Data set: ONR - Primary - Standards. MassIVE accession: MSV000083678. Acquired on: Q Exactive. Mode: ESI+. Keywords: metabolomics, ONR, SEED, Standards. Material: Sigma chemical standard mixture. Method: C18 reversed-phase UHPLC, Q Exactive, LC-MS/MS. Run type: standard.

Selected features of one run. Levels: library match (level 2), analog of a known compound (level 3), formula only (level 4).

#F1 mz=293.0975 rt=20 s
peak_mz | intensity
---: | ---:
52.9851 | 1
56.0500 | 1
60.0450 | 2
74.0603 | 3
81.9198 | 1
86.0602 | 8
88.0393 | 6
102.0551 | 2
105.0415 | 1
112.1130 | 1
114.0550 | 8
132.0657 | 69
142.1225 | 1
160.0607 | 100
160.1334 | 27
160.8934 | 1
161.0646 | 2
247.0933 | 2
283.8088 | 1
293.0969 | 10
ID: Main product ions: 160.0607 C6H10NO4+, 132.0657 C5H10NO3+, 114.0550 C5H8NO2+, 86.0602 C4H8NO+. [M+H]+, C10H16N2O8, C(=O)(O)CN(CCN(CC(=O)O)CC(=O)O)CC(=O)O, EDTA [level 2]. (Organic acids and derivatives > Carboxylic acids and derivatives)

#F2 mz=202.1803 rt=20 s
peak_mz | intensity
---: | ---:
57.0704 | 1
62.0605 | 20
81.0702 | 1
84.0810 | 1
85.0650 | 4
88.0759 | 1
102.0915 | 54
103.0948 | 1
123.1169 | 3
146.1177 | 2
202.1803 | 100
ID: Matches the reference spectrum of 4-Hydroxy-1-(2-hydroxyethyl)-2,2,6,6-tetramethylpiperidine. Formula C11H23NO2, ion [M+H]+, structure CC1(C)CC(O)CC(C)(C)N1CCO.

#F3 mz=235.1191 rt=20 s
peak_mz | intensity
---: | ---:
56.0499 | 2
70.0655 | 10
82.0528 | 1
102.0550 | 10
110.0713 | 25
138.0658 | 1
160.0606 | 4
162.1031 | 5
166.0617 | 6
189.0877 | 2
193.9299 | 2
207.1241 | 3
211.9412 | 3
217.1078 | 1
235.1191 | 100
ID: Tentative: Cyclo(his-pro) (C11H14N4O2, [M+H]+), O=C1NC(Cc2cnc[nH]2)C(=O)N2CCCC12, or a close isomer. (Carboxylic acids and derivatives)

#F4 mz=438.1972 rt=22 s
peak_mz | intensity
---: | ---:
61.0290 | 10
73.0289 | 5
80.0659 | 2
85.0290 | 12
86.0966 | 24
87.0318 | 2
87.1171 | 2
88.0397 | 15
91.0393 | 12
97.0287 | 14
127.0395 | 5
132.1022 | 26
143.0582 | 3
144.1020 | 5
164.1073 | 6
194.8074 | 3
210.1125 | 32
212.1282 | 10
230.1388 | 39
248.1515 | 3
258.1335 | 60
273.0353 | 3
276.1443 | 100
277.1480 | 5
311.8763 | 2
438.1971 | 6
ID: Composition C18H32NO11+; not identified further.

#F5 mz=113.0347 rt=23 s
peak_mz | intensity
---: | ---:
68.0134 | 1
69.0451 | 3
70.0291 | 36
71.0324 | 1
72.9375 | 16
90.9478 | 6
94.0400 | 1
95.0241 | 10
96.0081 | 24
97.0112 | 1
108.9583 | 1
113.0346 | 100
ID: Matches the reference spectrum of Uracil. Formula C4H4N2O2, ion [M+H]+, structure O=c1cc[nH]c(=O)[nH]1. Belongs to Organoheterocyclic compounds / Diazines.

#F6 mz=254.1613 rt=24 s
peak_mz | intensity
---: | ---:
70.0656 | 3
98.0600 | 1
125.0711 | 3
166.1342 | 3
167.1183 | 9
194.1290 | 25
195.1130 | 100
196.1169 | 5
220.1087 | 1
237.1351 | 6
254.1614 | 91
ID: Fragment formulas: 195.1130 C10H15N2O2+, 194.1290 C10H16N3O+, 167.1183 C9H15N2O+. Composition C11H20N5O2+; not identified further. Likely class: Carboxylic acids and derivatives.

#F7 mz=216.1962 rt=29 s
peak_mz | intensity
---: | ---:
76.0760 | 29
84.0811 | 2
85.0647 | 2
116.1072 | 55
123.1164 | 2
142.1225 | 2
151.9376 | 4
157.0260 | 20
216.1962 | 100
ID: Ion C12H26NO2+, likely [M+H]+ of C12H25NO2; structure open.
Chance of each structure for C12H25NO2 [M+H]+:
  1-(2-hydroxypropyl)-2,2,6,6-tetramethylpiperidin-4-ol, CC(O)CN1C(C)(C)CC(O)CC1(C)C: 30%
  1-(3-hydroxypropyl)-2,2,6,6-tetramethylpiperidin-4-ol, CC1(C)CC(O)CC(C)(C)N1CCCO (in silico): 8%
  1-(2-methoxyethyl)-2,2,6,6-tetramethylpiperidin-4-ol, COCCN1C(C)(C)CC(O)CC1(C)C: 4%
  not listed: 58%

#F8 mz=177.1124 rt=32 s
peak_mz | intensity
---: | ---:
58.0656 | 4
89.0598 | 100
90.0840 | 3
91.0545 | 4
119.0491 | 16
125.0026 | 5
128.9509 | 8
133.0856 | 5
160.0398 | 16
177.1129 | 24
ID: Composition C8H17O4+; not identified further.

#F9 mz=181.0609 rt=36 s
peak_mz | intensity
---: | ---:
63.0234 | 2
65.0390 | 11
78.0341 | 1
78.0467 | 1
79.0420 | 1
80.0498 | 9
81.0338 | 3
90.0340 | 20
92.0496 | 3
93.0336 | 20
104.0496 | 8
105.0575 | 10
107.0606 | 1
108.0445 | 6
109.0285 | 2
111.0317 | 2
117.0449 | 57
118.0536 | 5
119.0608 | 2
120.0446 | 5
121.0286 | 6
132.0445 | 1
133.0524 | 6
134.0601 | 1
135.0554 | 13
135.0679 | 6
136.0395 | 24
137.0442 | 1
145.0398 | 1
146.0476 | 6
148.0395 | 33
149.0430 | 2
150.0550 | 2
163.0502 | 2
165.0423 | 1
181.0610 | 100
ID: Main product ions: 136.0395 C7H6NO2+, 117.0449 C7H5N2+, 93.0336 C6H5O+. Ion C8H9N2O3+, likely [M+H]+ of C8H8N2O3; structure open.

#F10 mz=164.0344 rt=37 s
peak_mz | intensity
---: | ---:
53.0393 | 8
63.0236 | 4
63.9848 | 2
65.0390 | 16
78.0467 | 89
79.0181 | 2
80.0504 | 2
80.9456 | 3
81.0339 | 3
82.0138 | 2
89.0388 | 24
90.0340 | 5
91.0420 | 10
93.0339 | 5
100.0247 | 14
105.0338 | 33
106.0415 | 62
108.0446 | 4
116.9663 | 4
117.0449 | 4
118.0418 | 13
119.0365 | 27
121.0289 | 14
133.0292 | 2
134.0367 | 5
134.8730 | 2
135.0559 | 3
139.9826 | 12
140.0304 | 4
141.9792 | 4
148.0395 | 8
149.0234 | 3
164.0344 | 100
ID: Composition C8H6NO3+; not identified further.

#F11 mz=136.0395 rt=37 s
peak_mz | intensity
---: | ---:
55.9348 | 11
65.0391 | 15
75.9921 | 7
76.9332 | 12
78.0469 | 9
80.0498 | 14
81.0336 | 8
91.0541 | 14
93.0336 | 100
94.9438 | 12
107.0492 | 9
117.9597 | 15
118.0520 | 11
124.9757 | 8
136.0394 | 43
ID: Ion C7H6NO2+, likely [M+H]+ of C7H5NO2; structure open.

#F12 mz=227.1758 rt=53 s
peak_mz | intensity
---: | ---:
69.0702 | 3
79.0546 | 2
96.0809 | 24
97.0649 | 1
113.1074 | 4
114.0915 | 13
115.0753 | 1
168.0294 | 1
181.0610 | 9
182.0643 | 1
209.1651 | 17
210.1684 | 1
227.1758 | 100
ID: Fragments: 209.1651 C12H21N2O+, 96.0809 C6H10N+. Composition C12H23N2O2+; not identified further.

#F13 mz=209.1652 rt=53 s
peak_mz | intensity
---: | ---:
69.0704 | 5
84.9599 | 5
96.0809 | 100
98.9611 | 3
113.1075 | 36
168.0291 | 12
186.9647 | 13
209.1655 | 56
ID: Composition C12H21N2O+; not identified further.
Chance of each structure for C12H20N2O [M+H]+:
  1-(3,4,5,6-tetrahydro-2H-azepin-7-yl)azepan-2-one, O=C1CCCCCN1C1=NCCCCC1: 12%
  not listed: 88%

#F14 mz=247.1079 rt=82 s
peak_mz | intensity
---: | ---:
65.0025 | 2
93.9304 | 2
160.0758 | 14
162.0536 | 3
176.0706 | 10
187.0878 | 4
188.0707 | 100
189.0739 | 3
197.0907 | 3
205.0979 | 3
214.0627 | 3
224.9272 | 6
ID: Assigned ions: 188.0707 C11H10NO2+, 160.0758 C10H10NO+. Ion C13H15N2O3+, likely [M+H]+ of C13H14N2O3; structure open.
Chance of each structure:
  CC(=O)N(C=O)CCc1c[nH]c2ccc(O)cc12 as [M+H]+ (in silico): 8%
  N-gamma-Acetyl-N-2-formyl-5-methoxykynurenamine, COc1ccc(NC=O)c(C(=O)CCNC(C)=O)c1 as [M+H-H2O]+: 8%
  CC(=O)C(=O)NCCc1c[nH]c2ccc(O)cc12 as [M+H]+ (in silico): 7%
  not listed: 77%

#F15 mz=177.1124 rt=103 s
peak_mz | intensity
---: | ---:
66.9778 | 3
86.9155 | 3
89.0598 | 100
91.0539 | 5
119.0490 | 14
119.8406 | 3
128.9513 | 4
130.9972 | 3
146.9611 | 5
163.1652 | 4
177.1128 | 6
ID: Composition C8H17O4+; not identified further.

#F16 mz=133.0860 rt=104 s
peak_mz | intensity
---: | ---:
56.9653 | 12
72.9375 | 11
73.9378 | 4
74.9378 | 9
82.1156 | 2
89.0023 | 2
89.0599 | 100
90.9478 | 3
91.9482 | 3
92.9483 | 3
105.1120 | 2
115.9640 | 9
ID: Ion C6H13O3+, likely [M+H]+ of C6H12O3; structure open.
Chance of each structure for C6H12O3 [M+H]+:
  Paraldehyde, CC1OC(C)OC(C)O1: 34%
  9-Crown-3, C1COCCOCCO1: 19%
  not listed: 47%

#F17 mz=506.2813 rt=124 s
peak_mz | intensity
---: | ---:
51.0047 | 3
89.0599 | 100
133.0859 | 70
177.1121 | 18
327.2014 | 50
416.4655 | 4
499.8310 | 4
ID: Ion C20H44NO13+, likely [M+NH4]+ of C20H40O13; structure open. Likely class: Organooxygen compounds.
Chance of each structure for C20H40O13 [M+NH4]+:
  OCCOCCOCCOCCOCCOCCOCCOC1OC(CO)C(O)C(O)C1O (in silico): 20%
  not listed: 80%

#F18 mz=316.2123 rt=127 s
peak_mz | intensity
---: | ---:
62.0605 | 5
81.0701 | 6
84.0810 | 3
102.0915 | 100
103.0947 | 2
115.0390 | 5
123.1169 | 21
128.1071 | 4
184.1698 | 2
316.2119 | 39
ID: Ion C16H30NO5+, likely [M+H]+ of C16H29NO5; structure open. Likely class: Fatty Acyls.
Chance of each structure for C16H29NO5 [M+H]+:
  COC(=O)CCC(=O)OCCN1C(C)(C)CC(O)CC1(C)C: 11%
  CC1(C)CC(OC(=O)CCCC(=O)O)CC(C)(C)N1CCO (in silico): 3%
  COC(=O)CCC(=O)OC1CC(C)(C)N(CCO)C(C)(C)C1 (in silico): 3%
  not listed: 83%
